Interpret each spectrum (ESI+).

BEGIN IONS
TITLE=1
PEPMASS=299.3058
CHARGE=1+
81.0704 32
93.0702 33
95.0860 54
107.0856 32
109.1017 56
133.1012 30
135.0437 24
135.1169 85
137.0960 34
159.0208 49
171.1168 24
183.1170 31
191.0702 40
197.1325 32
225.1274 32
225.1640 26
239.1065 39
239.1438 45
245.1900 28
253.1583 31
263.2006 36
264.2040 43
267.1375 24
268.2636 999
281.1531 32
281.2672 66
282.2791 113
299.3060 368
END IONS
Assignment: Ion C18H39N2O+, likely [M+H]+ of C18H38N2O; structure open. Estimated probability 0.97. Retention time: 9.6 min.
Peak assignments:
95.0860 C7H11+
109.1017 C8H13+ (C10H26N2O lost)
135.1169 C10H15+ (C8H24N2O lost)
268.2636 C17H34NO+ (CH5N lost)
282.2791 C18H36NO+ (NH3 lost)
299.3060 C18H39N2O+ (precursor)

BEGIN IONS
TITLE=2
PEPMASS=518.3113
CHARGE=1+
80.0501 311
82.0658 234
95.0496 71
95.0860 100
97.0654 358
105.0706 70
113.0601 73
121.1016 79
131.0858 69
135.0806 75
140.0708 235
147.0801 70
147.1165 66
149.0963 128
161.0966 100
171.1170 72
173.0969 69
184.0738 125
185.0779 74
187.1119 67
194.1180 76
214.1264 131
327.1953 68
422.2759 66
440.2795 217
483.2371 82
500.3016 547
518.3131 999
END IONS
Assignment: Composition C29H44NO7+; not identified further. Estimated probability 0.97. Retention time: 9.4 min.
Peak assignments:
80.0501 C5H6N+
82.0658 C5H8N+
95.0496 C6H7O+
95.0860 C7H11+
97.0654 C6H9O+
105.0706 C8H9+
113.0601 C6H9O2+
121.1016 C9H13+
131.0858 C10H11+
135.0806 C9H11O+
140.0708 C7H10NO2+
147.0801 C10H11O+
147.1165 C11H15+
149.0963 C10H13O+
161.0966 C11H13O+
171.1170 C13H15+
173.0969 C12H13O+
184.0738 C9H12O4+•
187.1119 C13H15O+
194.1180 C11H16NO2+
327.1953 C21H27O3+ (C8H17NO4 lost)
440.2795 C27H38NO4+ (C2H6O3 lost)
500.3016 C29H42NO6+ (H2O lost)
518.3131 C29H44NO7+ (precursor)

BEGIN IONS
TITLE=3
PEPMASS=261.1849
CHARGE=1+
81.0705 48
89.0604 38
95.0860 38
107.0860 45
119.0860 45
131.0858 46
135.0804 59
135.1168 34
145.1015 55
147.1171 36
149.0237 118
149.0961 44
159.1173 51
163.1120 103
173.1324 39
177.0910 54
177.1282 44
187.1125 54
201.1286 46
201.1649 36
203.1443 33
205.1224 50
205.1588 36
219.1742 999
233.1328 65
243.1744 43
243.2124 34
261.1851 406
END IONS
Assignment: Composition C17H25O2+; not identified further. Estimated probability 0.99. Retention time: 10.7 min.
Peak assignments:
81.0705 C6H9+ (C11H16O2 lost)
107.0860 C8H11+ (C9H14O2 lost)
119.0860 C9H11+ (C8H14O2 lost)
131.0858 C10H11+ (C7H14O2 lost)
135.0804 C9H11O+ (C8H14O lost)
145.1015 C11H13+ (C6H12O2 lost)
149.0961 C10H13O+ (C7H12O lost)
159.1173 C12H15+ (C5H10O2 lost)
163.1120 C11H15O+ (C6H10O lost)
177.0910 C11H13O2+ (C6H12 lost)
177.1282 C12H17O+ (C5H8O lost)
187.1125 C13H15O+ (C4H10O lost)
201.1286 C14H17O+ (C3H8O lost)
205.1224 C13H17O2+ (C4H8 lost)
219.1742 C15H23O+ (C2H2O lost)
243.1744 C17H23O+ (H2O lost)
261.1851 C17H25O2+ (precursor)

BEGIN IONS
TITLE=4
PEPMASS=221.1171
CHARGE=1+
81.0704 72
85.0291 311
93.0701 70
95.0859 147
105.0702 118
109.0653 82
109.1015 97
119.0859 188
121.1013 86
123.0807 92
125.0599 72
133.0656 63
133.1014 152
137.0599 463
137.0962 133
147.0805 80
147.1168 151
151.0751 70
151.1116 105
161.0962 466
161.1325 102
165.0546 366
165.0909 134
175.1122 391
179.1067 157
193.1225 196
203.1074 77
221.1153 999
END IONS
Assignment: No confident match or formula. Retention time: 10.3 min.

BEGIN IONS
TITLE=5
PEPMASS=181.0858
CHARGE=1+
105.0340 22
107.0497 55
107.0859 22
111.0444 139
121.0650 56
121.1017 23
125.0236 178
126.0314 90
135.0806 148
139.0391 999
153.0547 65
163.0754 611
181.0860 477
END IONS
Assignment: Ion C10H13O3+, likely [M+H]+ of C10H12O3; structure open. Estimated probability 0.88. Retention time: 8.9 min.
Peak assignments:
107.0497 C7H7O+ (C3H6O2 lost)
111.0444 C6H7O2+ (C4H6O lost)
121.0650 C8H9O+ (C2H4O2 lost)
125.0236 C6H5O3+ (C4H8 lost)
135.0806 C9H11O+ (CH2O2 lost)
139.0391 C7H7O3+ (C3H6 lost)
153.0547 C8H9O3+ (C2H4 lost)
163.0754 C10H11O2+ (H2O lost)
181.0860 C10H13O3+ (precursor)

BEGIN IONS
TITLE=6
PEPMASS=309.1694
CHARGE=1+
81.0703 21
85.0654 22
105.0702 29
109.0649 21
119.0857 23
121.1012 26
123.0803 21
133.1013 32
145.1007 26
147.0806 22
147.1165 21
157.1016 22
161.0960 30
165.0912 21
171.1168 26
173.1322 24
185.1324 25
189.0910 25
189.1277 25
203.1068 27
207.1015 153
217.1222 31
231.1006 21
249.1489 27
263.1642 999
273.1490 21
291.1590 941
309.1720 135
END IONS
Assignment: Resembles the [M+H]+ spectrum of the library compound (CC(C(=O)O)=C1CCC2(C)CCC(O)C(C)C2C1=O, m/z 267.1591); the precursor differs by +C2H2O. Formula C17H24O5, [M+H]+. The scaffold is a hypothesis. Retention time: 9.3 min.
Peak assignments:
81.0703 C6H9+
105.0702 C8H9+
109.0649 C7H9O+
119.0857 C9H11+ (C8H14O5 lost)
121.1012 C9H13+ (C8H12O5 lost)
123.0803 C8H11O+ (C9H14O4 lost)
133.1013 C10H13+ (C7H12O5 lost)
145.1007 C11H13+ (C6H12O5 lost)
147.0806 C10H11O+ (C7H14O4 lost)
147.1165 C11H15+ (C6H10O5 lost)
157.1016 C12H13+ (C5H12O5 lost)
161.0960 C11H13O+ (C6H12O4 lost)
165.0912 C10H13O2+ (C7H12O3 lost)
185.1324 C14H17+ (C3H8O5 lost)
189.0910 C12H13O2+ (C5H12O3 lost)
189.1277 C13H17O+ (C4H8O4 lost)
203.1068 C13H15O2+ (C4H10O3 lost)
217.1222 C14H17O2+ (C3H8O3 lost)
249.1489 C15H21O3+ (C2H4O2 lost)
263.1642 C16H23O3+ (CH2O2 lost)
273.1490 C17H21O3+ (2 H2O lost)
291.1590 C17H23O4+ (H2O lost)
309.1720 C17H25O5+ (precursor)

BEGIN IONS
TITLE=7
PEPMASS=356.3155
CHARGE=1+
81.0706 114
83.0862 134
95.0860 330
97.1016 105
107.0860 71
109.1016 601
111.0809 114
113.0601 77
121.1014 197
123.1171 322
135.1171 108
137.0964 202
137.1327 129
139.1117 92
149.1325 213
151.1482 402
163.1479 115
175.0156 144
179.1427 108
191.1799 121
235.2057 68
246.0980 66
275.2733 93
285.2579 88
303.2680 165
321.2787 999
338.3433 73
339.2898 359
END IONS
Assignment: Ion C21H42NO3+, likely [M+NH4]+ of C21H38O3; structure open. Estimated probability 0.97. Retention time: 10.8 min.
Peak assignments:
81.0706 C6H9+
83.0862 C6H11+
95.0860 C7H11+
97.1016 C7H13+
107.0860 C8H11+
109.1016 C8H13+
111.0809 C7H11O+
113.0601 C6H9O2+
121.1014 C9H13+
123.1171 C9H15+
135.1171 C10H15+
137.0964 C9H13O+
137.1327 C10H17+
139.1117 C9H15O+
149.1325 C11H17+
151.1482 C11H19+
163.1479 C12H19+ (C9H23NO3 lost)
179.1427 C12H19O+ (C9H23NO2 lost)
191.1799 C14H23+ (C7H19NO3 lost)
275.2733 C20H35+ (CH7NO3 lost)
285.2579 C21H33+ (H9NO3 lost)
321.2787 C21H37O2+ (H2O + NH3 lost)
339.2898 C21H39O3+ (NH3 lost)

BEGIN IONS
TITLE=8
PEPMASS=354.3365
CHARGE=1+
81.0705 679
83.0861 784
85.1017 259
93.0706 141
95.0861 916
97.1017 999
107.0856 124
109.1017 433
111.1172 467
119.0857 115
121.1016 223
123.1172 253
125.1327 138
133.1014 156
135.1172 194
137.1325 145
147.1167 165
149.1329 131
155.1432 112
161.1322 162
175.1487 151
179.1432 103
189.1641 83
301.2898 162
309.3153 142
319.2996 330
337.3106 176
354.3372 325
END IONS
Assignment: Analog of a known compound (NCCCCCCCCCCCCCCCC(=O)C1CCCCC1); mass difference +15.9949, +O. So [M+H]+ of C22H43NO2. Treat the relationship as a lead only. Retention time: 11.2 min.
Peak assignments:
81.0705 C6H9+
83.0861 C6H11+
85.1017 C6H13+
93.0706 C7H9+
95.0861 C7H11+
97.1017 C7H13+
107.0856 C8H11+
109.1017 C8H13+
111.1172 C8H15+
121.1016 C9H13+
123.1172 C9H15+
125.1327 C9H17+
135.1172 C10H15+
149.1329 C11H17+
179.1432 C12H19O+ (C10H25NO lost)
319.2996 C22H39O+ (H2O + NH3 lost)
337.3106 C22H41O2+ (NH3 lost)
354.3372 C22H44NO2+ (precursor)

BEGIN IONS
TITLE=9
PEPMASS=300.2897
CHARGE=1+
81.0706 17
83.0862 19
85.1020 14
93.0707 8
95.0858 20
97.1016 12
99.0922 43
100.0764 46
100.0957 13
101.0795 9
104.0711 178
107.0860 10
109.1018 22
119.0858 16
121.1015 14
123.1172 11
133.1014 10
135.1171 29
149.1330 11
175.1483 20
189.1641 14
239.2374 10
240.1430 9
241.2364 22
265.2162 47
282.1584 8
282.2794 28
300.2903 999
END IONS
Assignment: Ion C18H38NO2+, likely [M+H]+ of C18H37NO2; structure open. Estimated probability 0.70. Retention time: 9.9 min.
Peak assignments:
81.0706 C6H9+
83.0862 C6H11+
85.1020 C6H13+
93.0707 C7H9+
95.0858 C7H11+
97.1016 C7H13+
100.0764 C5H10NO+
104.0711 C4H10NO2+ (C14H28 lost)
107.0860 C8H11+ (C10H27NO2 lost)
109.1018 C8H13+ (C10H25NO2 lost)
119.0858 C9H11+ (C9H27NO2 lost)
121.1015 C9H13+ (C9H25NO2 lost)
123.1172 C9H15+ (C9H23NO2 lost)
133.1014 C10H13+ (C8H25NO2 lost)
135.1171 C10H15+ (C8H23NO2 lost)
149.1330 C11H17+ (C7H21NO2 lost)
239.2374 C16H31O+ (C2H7NO lost)
282.2794 C18H36NO+ (H2O lost)
300.2903 C18H38NO2+ (precursor)

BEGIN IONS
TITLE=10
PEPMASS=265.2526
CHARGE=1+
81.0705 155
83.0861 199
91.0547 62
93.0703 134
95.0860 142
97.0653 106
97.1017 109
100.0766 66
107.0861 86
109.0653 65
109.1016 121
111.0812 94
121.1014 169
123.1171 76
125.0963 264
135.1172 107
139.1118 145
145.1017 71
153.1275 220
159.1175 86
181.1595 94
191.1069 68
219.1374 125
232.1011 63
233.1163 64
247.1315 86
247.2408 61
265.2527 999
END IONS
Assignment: Composition C18H33O+; not identified further. Estimated probability 1.00. Retention time: 11.2 min.
Peak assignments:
81.0705 C6H9+ (C12H24O lost)
83.0861 C6H11+ (C12H22O lost)
91.0547 C7H7+ (C11H26O lost)
93.0703 C7H9+ (C11H24O lost)
95.0860 C7H11+ (C11H22O lost)
97.0653 C6H9O+ (C12H24 lost)
97.1017 C7H13+ (C11H20O lost)
107.0861 C8H11+ (C10H22O lost)
109.0653 C7H9O+ (C11H24 lost)
109.1016 C8H13+ (C10H20O lost)
111.0812 C7H11O+ (C11H22 lost)
121.1014 C9H13+ (C9H20O lost)
123.1171 C9H15+ (C9H18O lost)
125.0963 C8H13O+ (C10H20 lost)
135.1172 C10H15+ (C8H18O lost)
139.1118 C9H15O+ (C9H18 lost)
153.1275 C10H17O+ (C8H16 lost)
181.1595 C12H21O+ (C6H12 lost)
265.2527 C18H33O+ (precursor)

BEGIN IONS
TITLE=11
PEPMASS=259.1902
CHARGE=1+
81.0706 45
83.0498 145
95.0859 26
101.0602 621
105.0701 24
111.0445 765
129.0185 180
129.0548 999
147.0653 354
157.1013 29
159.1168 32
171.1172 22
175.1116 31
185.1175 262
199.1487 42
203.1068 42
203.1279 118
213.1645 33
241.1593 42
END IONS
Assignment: Level 2: dibutyladipate | C14H26O4 | [M+H]+ | CCCCOC(=O)CCCCC(=O)OCCCC Stereochemistry is not determined. Retention time: 10.5 min.
Peak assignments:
83.0498 C5H7O+ (C9H20O3 lost)
101.0602 C5H9O2+ from *C(=O)OCCCC
111.0445 C6H7O2+ (C8H20O2 lost)
129.0548 C6H9O3+ (C8H18O lost)
147.0653 C6H11O4+ (C8H16 lost)
185.1175 C10H17O3+ from *C(=O)CCCCC(=O)OCCCC
203.1279 C10H19O4+ from *OC(=O)CCCCC(=O)OCCCC

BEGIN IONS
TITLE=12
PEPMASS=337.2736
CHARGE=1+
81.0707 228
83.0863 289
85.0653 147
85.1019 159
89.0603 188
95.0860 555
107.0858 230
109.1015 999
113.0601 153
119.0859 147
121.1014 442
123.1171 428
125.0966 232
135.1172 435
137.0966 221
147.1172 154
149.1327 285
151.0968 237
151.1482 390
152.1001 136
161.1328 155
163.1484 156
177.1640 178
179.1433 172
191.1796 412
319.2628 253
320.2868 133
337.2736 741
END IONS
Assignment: Ion C21H37O3+, likely [M+H]+ of C21H36O3; structure open. Estimated probability 0.83. Retention time: 10.7 min.
Peak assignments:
81.0707 C6H9+
83.0863 C6H11+
85.0653 C5H9O+
85.1019 C6H13+
95.0860 C7H11+
107.0858 C8H11+
109.1015 C8H13+
113.0601 C6H9O2+
119.0859 C9H11+
121.1014 C9H13+
123.1171 C9H15+
125.0966 C8H13O+
135.1172 C10H15+
137.0966 C9H13O+
147.1172 C11H15+ (C10H22O3 lost)
149.1327 C11H17+ (C10H20O3 lost)
151.1482 C11H19+ (C10H18O3 lost)
161.1328 C12H17+ (C9H20O3 lost)
163.1484 C12H19+ (C9H18O3 lost)
177.1640 C13H21+ (C8H16O3 lost)
179.1433 C12H19O+ (C9H18O2 lost)
191.1796 C14H23+ (C7H14O3 lost)
337.2736 C21H37O3+ (precursor)

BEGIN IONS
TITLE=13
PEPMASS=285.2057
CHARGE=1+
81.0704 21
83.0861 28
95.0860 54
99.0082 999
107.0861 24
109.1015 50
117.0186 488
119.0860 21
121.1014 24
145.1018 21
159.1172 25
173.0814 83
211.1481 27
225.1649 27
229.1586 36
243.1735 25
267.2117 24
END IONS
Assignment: Ion C16H29O4+, likely [M+H]+ of C16H28O4; structure open. Estimated probability 0.97. Retention time: 10.9 min.
Peak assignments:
95.0860 C7H11+ (C9H18O4 lost)
99.0082 C4H3O3+ (C12H26O lost)
109.1015 C8H13+ (C8H16O4 lost)
117.0186 C4H5O4+ (C12H24 lost)
173.0814 C8H13O4+ (C8H16 lost)

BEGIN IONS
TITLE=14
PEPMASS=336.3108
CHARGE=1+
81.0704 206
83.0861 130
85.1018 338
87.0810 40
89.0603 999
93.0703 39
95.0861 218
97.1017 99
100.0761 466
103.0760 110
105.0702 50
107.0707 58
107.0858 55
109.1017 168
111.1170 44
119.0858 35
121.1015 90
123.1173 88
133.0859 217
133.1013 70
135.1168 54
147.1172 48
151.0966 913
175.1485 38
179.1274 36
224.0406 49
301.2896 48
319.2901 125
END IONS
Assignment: Composition C18H42NO4+; not identified further. Class: Organooxygen compounds. Estimated probability 0.99. Retention time: 10.8 min.
Peak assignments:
81.0704 C6H9+
83.0861 C6H11+
85.1018 C6H13+
87.0810 C5H11O+
95.0861 C7H11+
97.1017 C7H13+
103.0760 C5H11O2+
105.0702 C8H9+
107.0707 C4H11O3+
107.0858 C8H11+
109.1017 C8H13+
111.1170 C8H15+
121.1015 C9H13+
123.1173 C9H15+
133.1013 C10H13+
135.1168 C10H15+
147.1172 C11H15+ (C7H27NO4 lost)
151.0966 C6H15O4+ (C12H27N lost)

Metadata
Source given for the study: environmental samples
Mass spectrometer: Q Exactive
Study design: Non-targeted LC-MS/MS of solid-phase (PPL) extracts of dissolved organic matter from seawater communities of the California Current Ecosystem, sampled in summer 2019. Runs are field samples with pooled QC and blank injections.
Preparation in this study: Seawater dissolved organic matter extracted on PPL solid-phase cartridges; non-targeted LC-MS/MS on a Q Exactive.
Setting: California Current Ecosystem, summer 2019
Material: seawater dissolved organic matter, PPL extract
Extract: PPL solid-phase extraction
Study: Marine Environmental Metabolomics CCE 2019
